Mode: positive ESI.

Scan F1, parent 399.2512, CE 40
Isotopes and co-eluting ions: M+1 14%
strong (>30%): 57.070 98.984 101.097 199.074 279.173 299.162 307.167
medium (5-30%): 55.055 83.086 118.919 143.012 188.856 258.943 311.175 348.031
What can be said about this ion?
Tri(butoxyethyl)phosphate, CCCCOCCOP(=O)(OCCOCCCC)OCCOCCCC or a close isomer (C18H39O7P, [M+H]+). Likely class: Organic phosphoric acids and derivatives. RT 22.5 min.
Structure candidates for C18H39O7P [M+H]+, most likely first: Tri(butoxyethyl)phosphate, CCCCOCCOP(=O)(OCCOCCCC)OCCOCCCC, p=0.46; not listed, p=0.54
Peak assignments: m/z 299.162 C12H28O6P+; m/z 279.173 C13H28O4P+; m/z 199.074 C6H16O5P+; m/z 101.097 C6H13O+; m/z 98.984 H4O4P+; m/z 83.086 C6H11+; m/z 57.070 C4H9+; m/z 55.055 C4H7+

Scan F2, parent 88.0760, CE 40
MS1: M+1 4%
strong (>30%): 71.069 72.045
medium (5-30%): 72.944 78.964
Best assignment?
Composition C4H10NO+; not identified further. RT 22.5 min.
Structure candidates for C4H9NO [M+H]+, most likely first: Dimethylacetamide, CC(=O)N(C)C, p=0.36; Butyramide, CCCC(N)=O, p=0.08; not listed, p=0.56
Peak assignments: m/z 72.045 C3H6NO+ (loss of CH4)

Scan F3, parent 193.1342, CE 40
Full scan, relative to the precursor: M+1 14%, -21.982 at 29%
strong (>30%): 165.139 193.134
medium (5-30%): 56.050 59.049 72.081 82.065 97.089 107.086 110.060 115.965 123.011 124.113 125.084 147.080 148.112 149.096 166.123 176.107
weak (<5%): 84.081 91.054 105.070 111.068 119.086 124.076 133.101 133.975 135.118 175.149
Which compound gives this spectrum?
Composition C11H17N2O+; not identified further. RT 22.5 min.
Peak assignments: m/z 193.134 precursor; m/z 176.107 C11H14NO+ (loss of NH3); m/z 166.123 C10H16NO+ (loss of HCN); m/z 165.139 C10H17N2+ (loss of CO); m/z 149.096 C10H13O+ (loss of CH4N2); m/z 148.112 C10H14N+ (loss of CH3NO); m/z 147.080 C10H11O+ (loss of CH6N2); m/z 135.118 C10H15+ (loss of CH2N2O); m/z 133.101 C10H13+ (loss of CH4N2O); m/z 124.113 C8H14N+ (loss of C3H3NO); m/z 124.076 C7H10NO+ (loss of C4H7N); m/z 119.086 C9H11+ (loss of C2H6N2O); m/z 110.060 C6H8NO+ (loss of C5H9N); m/z 107.086 C8H11+ (loss of C3H6N2O); m/z 105.070 C8H9+ (loss of C3H8N2O); m/z 91.054 C7H7+; m/z 84.081 C5H10N+; m/z 82.065 C5H8N+; m/z 72.081 C4H10N+; m/z 59.049 C3H7O+; m/z 56.050 C3H6N+

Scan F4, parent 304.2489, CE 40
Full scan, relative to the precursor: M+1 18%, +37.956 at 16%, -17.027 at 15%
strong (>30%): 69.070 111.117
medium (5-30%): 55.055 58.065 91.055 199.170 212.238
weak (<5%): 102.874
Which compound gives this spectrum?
Composition C16H34NO4+; not identified further. Likely class: Carboxylic acids and derivatives. RT 22.4 min.
Peak assignments: m/z 212.238 C14H30N+ (loss of C2H4O4); m/z 199.170 C12H23O2+; m/z 111.117 C8H15+; m/z 91.055 C7H7+; m/z 69.070 C5H9+; m/z 55.055 C4H7+

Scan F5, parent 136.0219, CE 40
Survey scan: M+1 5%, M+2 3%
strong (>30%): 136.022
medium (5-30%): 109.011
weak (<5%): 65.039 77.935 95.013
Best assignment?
Composition C7H6NS+; not identified further. Likely class: Benzothiazoles. RT 22.5 min.
Peak assignments: m/z 136.022 precursor; m/z 109.011 C6H5S+ (loss of HCN); m/z 65.039 C5H5+ (loss of C2HNS)

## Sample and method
MS platform: Thermo Q Exactive HF-X Orbitrap
Sample metadata: run type: pooled QC; method: positive ion data-dependent MS/MS; material: Blood (serum); chromatography: HILIC; SeQuant ZIC- pHILIC (150 x 2.1mm,5um)
Project: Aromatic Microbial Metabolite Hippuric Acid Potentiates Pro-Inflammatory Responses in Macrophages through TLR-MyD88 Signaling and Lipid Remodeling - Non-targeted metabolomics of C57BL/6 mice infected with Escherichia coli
